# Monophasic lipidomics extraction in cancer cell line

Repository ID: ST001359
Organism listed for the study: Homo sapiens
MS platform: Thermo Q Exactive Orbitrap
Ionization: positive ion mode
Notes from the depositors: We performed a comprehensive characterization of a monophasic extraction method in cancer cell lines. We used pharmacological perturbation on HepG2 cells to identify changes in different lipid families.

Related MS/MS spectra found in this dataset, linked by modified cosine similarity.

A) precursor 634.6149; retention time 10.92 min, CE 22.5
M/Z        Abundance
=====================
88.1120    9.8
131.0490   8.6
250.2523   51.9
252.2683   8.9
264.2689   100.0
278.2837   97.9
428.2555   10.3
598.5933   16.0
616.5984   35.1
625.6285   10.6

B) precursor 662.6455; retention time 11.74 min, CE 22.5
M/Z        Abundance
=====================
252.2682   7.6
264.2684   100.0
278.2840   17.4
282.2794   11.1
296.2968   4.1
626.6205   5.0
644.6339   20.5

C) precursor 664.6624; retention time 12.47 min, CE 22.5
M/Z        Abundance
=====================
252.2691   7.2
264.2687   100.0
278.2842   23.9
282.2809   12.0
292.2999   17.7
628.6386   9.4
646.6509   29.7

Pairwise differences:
C - B: 2.0169 (+H2)
C - A: 30.0476 (+C2H6)

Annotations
C: Fragments are those of a ceramide. Mass fits Cer 18:1;O2/25:0, C43H85NO3, as [M+H]+.
B: Fragments are those of a ceramide. Mass fits Cer 18:1;O2/25:1, C43H83NO3, as [M+H]+.
A: Likely formula C41H79NO3 ([M+H]+, ion C41H80NO3+).
